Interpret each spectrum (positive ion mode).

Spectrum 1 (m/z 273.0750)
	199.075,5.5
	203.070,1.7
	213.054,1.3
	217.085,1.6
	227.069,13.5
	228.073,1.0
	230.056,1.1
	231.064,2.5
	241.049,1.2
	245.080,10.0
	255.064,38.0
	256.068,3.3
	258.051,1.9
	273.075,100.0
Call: The ion is C15H13O5+. Estimated probability 1.00. Observed at 4.2 min.
Peak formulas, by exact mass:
- 199.075: C13H11O2+ (loss of C2H2O3)
- 203.070: C12H11O3+ (loss of C3H2O2)
- 217.085: C13H13O3+ (loss of C2O2)
- 227.069: C14H11O3+ (loss of CH2O2)
- 231.064: C13H11O4+ (loss of C2H2O)
- 245.080: C14H13O4+ (loss of CO)
- 255.064: C15H11O4+ (loss of H2O)
- 273.075: C15H13O5+ precursor

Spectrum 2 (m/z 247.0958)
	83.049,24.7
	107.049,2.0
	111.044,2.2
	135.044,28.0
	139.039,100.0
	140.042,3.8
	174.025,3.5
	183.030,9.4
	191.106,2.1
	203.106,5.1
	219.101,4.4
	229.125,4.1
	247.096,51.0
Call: The ion is C14H15O4+. Estimated probability 1.00. Observed at 4.2 min.
Chance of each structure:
- COc1cc(-c2c(C)cccc2O)oc(=O)c1C as [M+H]+ (in silico): 0.07
- Infectopyrone, COc1cc(C(C)=CC(C)=CC(=O)O)oc(=O)c1C as [M+H-H2O]+: 0.06
- COc1cc(=O)oc(C=CC=CC=CC=O)c1C as [M+H]+ (in silico): 0.03
- not listed: 0.84
Peak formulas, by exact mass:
- 83.049: C5H7O+
- 135.044: C8H7O2+
- 139.039: C7H7O3+
- 203.106: C13H15O2+ (loss of CO2)
- 219.101: C13H15O3+ (loss of CO)
- 247.096: C14H15O4+ precursor

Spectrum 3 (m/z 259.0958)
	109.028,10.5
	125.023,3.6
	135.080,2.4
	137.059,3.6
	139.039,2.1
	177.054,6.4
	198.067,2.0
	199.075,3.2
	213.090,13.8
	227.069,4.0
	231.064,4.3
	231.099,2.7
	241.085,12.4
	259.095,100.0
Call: The ion is C15H15O4+. Estimated probability 1.00. Observed at 4.3 min.
Peak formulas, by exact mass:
- 109.028: C6H5O2+
- 125.023: C6H5O3+
- 135.080: C9H11O+
- 137.059: C8H9O2+
- 139.039: C7H7O3+
- 177.054: C10H9O3+ (loss of C5H6O)
- 198.067: C13H10O2+•
- 199.075: C13H11O2+ (loss of C2H4O2)
- 213.090: C14H13O2+ (loss of CH2O2)
- 227.069: C14H11O3+ (loss of CH4O)
- 231.064: C13H11O4+ (loss of C2H4)
- 241.085: C15H13O3+ (loss of H2O)
- 259.095: C15H15O4+ precursor

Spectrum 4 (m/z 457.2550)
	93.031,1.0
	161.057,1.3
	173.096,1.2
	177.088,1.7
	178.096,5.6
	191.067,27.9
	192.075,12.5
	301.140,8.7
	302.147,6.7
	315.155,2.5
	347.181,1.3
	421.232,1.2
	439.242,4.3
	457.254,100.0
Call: Likely formula C25H38O6 ([M+Na]+, ion C25H38NaO6+). Estimated probability 0.97. Observed at 4.3 min.
Peak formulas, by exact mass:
- 161.057: C8H10NaO2+
- 173.096: C12H13O+
- 177.088: C9H14NaO2+
- 191.067: C9H12NaO3+
- 301.140: C16H22NaO4+
- 302.147: C16H23NaO4+•
- 315.155: C17H24NaO4+
- 347.181: C18H28NaO5+
- 457.254: C25H38NaO6+ precursor

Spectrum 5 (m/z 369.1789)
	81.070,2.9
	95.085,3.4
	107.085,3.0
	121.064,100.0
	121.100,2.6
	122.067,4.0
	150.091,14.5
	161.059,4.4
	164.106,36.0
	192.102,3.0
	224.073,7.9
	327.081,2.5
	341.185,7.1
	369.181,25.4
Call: Likely formula C21H24N2O4 ([M+H]+, ion C21H25N2O4+). Likely class: Carboxylic acids and derivatives. Estimated probability 0.97. Observed at 4.3 min.
Chance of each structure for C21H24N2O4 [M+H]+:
- COc1ccc(CC2NC(=O)C(Cc3ccc(OC)cc3)N(C)C2=O)cc1 (in silico): 0.16
- COc1ccc(CC2C(=O)N(C)C(Cc3ccc(O)cc3)C(=O)N2C)cc1 (in silico): 0.04
- not listed: 0.80
Peak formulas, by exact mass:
- 121.064: C8H9O+
- 150.091: C9H12NO+
- 161.059: C10H9O2+
- 164.106: C10H14NO+
- 341.185: C20H25N2O3+ (loss of CO)
- 369.181: C21H25N2O4+ precursor

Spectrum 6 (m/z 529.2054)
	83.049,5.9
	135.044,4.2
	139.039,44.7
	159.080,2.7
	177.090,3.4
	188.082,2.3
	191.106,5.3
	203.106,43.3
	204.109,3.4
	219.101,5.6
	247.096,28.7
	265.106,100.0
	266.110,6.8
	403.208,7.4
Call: The ion is C28H33O10+. Estimated probability 0.99. Observed at 4.3 min.
Peak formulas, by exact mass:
- 83.049: C5H7O+
- 135.044: C8H7O2+
- 139.039: C7H7O3+
- 191.106: C12H15O2+
- 203.106: C13H15O2+
- 219.101: C13H15O3+
- 247.096: C14H15O4+
- 265.106: C14H17O5+

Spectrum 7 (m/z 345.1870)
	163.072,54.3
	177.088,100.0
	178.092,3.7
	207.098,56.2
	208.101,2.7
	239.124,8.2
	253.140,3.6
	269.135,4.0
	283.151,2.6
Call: The ion is C13H25N6O5+. This ion alone may not settle the call. Estimated probability 0.91. Observed at 4.4 min.
Peak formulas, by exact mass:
- 163.072: C6H7N6+
- 177.088: C7H9N6+
- 239.124: C9H15N6O2+

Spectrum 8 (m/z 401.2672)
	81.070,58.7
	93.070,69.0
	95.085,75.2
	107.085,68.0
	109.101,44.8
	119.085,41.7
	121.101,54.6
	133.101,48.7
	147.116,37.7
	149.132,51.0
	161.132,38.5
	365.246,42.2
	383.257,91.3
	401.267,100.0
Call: The ion is C25H37O4+. Estimated probability 1.00. Observed at 4.4 min.
Peak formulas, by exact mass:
- 81.070: C6H9+
- 93.070: C7H9+
- 95.085: C7H11+
- 107.085: C8H11+
- 109.101: C8H13+
- 119.085: C9H11+
- 121.101: C9H13+
- 133.101: C10H13+
- 147.116: C11H15+
- 149.132: C11H17+
- 161.132: C12H17+
- 365.246: C25H33O2+ (loss of 2 H2O)
- 383.257: C25H35O3+ (loss of H2O)
- 401.267: C25H37O4+ precursor

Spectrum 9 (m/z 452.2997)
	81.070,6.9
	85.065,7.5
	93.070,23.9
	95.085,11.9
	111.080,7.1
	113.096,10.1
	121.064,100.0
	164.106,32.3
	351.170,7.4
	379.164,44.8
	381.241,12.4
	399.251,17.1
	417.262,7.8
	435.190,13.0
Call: The ion is C25H42NO6+. Estimated probability 0.98. Observed at 4.4 min.
Peak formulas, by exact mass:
- 81.070: C6H9+
- 85.065: C5H9O+
- 93.070: C7H9+
- 95.085: C7H11+
- 111.080: C7H11O+
- 113.096: C7H13O+
- 121.064: C8H9O+
- 164.106: C10H14NO+
- 381.241: C25H33O3+ (loss of H9NO3)
- 399.251: C25H35O4+ (loss of 2 H2O + NH3)
- 417.262: C25H37O5+ (loss of H2O + NH3)

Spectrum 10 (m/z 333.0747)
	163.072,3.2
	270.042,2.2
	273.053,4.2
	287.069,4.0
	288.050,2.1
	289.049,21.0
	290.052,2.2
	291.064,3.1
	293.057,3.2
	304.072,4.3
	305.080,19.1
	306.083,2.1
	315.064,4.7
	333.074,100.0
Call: The ion is C20H13O5+. Estimated probability 0.99. Observed at 4.4 min.
Peak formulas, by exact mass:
- 287.069: C19H11O3+ (loss of CH2O2)
- 291.064: C18H11O4+ (loss of C2H2O)
- 304.072: C19H12O4+•
- 305.080: C19H13O4+ (loss of CO)
- 315.064: C20H11O4+ (loss of H2O)
- 333.074: C20H13O5+ precursor

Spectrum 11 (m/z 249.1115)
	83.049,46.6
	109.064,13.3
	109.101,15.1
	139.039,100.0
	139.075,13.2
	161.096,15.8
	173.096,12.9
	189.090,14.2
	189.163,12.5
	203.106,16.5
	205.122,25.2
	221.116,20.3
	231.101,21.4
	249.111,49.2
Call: The ion is C14H17O4+. Estimated probability 1.00. Observed at 4.4 min.
Peak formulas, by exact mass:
- 83.049: C5H7O+
- 109.064: C7H9O+
- 109.101: C8H13+
- 139.039: C7H7O3+
- 139.075: C8H11O2+
- 161.096: C11H13O+ (loss of C3H4O3)
- 173.096: C12H13O+ (loss of C2H4O3)
- 189.090: C12H13O2+ (loss of C2H4O2)
- 203.106: C13H15O2+ (loss of CH2O2)
- 205.122: C13H17O2+ (loss of CO2)
- 221.116: C13H17O3+ (loss of CO)
- 231.101: C14H15O3+ (loss of H2O)
- 249.111: C14H17O4+ precursor

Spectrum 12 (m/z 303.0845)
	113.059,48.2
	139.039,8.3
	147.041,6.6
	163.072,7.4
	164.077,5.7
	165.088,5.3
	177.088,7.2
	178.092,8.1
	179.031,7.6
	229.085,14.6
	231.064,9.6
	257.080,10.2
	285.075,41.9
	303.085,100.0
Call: Likely formula C16H14O6 ([M+H]+, ion C16H15O6+). Estimated probability 0.90. Observed at 4.4 min.
Peak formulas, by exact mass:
- 113.059: C6H9O2+
- 139.039: C7H7O3+
- 229.085: C14H13O3+ (loss of C2H2O3)
- 231.064: C13H11O4+ (loss of C3H4O2)
- 257.080: C15H13O4+ (loss of CH2O2)
- 285.075: C16H13O5+ (loss of H2O)
- 303.085: C16H15O6+ precursor

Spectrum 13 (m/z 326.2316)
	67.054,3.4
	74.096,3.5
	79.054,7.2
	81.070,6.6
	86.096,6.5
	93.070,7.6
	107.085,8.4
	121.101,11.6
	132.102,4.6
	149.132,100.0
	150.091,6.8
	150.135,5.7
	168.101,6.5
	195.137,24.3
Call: The ion is C18H32NO4+. Estimated probability 1.00. Observed at 4.5 min.
Peak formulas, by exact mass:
- 79.054: C6H7+
- 81.070: C6H9+
- 86.096: C5H12N+
- 93.070: C7H9+
- 107.085: C8H11+
- 121.101: C9H13+
- 132.102: C6H14NO2+
- 149.132: C11H17+
- 150.091: C9H12NO+
- 168.101: C9H14NO2+
- 195.137: C12H19O2+

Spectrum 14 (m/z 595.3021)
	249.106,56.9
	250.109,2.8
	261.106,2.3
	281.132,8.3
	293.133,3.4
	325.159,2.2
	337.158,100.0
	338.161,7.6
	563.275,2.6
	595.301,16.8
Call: No confident match or formula. Observed at 4.5 min.

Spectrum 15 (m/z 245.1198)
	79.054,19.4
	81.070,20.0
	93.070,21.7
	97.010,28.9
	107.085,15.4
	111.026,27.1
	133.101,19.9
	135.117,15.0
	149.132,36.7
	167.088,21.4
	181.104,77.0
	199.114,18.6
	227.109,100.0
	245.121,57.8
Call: The ion is C12H21O3S+. Estimated probability 0.99. Observed at 4.5 min.
Peak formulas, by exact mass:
- 79.054: C6H7+
- 81.070: C6H9+
- 93.070: C7H9+
- 97.010: C5H5S+
- 107.085: C8H11+
- 111.026: C6H7S+
- 133.101: C10H13+
- 135.117: C10H15+
- 149.132: C11H17+ (loss of CH4O3S)
- 167.088: C10H15S+ (loss of C2H6O3)
- 181.104: C11H17S+ (loss of CH2O2 + H2O)
- 199.114: C11H19OS+ (loss of CH2O2)
- 227.109: C12H19O2S+ (loss of H2O)
- 245.121: C12H21O3S+ precursor

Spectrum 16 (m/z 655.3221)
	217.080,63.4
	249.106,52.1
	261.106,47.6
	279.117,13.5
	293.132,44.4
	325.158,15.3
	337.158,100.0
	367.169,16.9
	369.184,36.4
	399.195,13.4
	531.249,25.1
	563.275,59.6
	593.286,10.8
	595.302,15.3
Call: No confident match or formula. Observed at 4.5 min.

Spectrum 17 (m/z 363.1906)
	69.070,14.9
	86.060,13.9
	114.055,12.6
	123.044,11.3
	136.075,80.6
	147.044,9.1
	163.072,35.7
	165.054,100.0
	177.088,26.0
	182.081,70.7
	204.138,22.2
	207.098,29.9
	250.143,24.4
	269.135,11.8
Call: Likely formula C19H26N2O5 ([M+H]+, ion C19H27N2O5+). Likely class: Carboxylic acids and derivatives. Estimated probability 0.99. Observed at 4.5 min.
Chance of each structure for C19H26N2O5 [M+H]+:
- CC(=O)NC(C)C(=O)NC(Cc1ccc(OCC=C(C)C)cc1)C(=O)O (in silico): 0.21
- not listed: 0.79
Peak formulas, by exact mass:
- 69.070: C5H9+
- 86.060: C4H8NO+
- 114.055: C5H8NO2+
- 123.044: C7H7O2+
- 136.075: C8H10NO+
- 147.044: C9H7O2+
- 165.054: C9H9O3+
- 182.081: C9H12NO3+
- 204.138: C13H18NO+
- 250.143: C14H20NO3+

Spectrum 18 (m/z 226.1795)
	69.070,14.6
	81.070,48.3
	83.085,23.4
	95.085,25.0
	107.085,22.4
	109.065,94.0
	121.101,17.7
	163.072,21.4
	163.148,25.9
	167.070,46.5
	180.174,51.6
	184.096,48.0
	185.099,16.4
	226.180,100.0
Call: The ion is C13H24NO2+. Estimated probability 0.98. Observed at 4.6 min.
Peak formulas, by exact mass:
- 69.070: C5H9+
- 81.070: C6H9+
- 83.085: C6H11+
- 95.085: C7H11+
- 107.085: C8H11+
- 109.065: C7H9O+
- 121.101: C9H13+
- 163.148: C12H19+ (loss of CH5NO2)
- 180.174: C12H22N+ (loss of CH2O2)
- 226.180: C13H24NO2+ precursor

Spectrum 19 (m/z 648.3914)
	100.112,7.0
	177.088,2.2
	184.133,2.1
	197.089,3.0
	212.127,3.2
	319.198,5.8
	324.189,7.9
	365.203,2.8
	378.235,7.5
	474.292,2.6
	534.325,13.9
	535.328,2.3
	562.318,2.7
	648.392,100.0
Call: Likely formula C31H55N5O8 ([M+Na]+, ion C31H55N5NaO8+). Likely class: Peptidomimetics. Estimated probability 0.98. Observed at 4.6 min.
Peak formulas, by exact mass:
- 100.112: C6H14N+
- 177.088: C9H14NaO2+
- 184.133: C10H18NO2+
- 197.089: C7H14N2NaO3+
- 212.127: C11H18NO3+
- 319.198: C16H28N2NaO3+
- 324.189: C14H27N3NaO4+
- 534.325: C25H45N5NaO6+
- 562.318: C26H45N5NaO7+ (loss of C5H10O)
- 648.392: C31H55N5NaO8+ precursor

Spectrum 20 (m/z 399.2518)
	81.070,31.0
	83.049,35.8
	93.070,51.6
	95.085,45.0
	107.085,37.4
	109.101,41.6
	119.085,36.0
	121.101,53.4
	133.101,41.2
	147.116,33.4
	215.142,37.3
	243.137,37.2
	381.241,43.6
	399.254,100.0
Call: The ion is C25H35O4+. Estimated probability 1.00. Observed at 4.6 min.
Peak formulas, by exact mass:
- 81.070: C6H9+
- 83.049: C5H7O+
- 93.070: C7H9+
- 95.085: C7H11+
- 107.085: C8H11+
- 109.101: C8H13+
- 119.085: C9H11+
- 121.101: C9H13+
- 133.101: C10H13+
- 147.116: C11H15+
- 215.142: C15H19O+
- 243.137: C16H19O2+
- 381.241: C25H33O3+ (loss of H2O)
- 399.254: C25H35O4+ precursor

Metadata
Organism or sample type: Alternaria
Acquired on: Q Exactive
Extract: ethyl acetate
Method: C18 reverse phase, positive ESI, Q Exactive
Time: 3 weeks
Material: fungal culture extract
Title: Chemical and Genetic Fungal Diversity
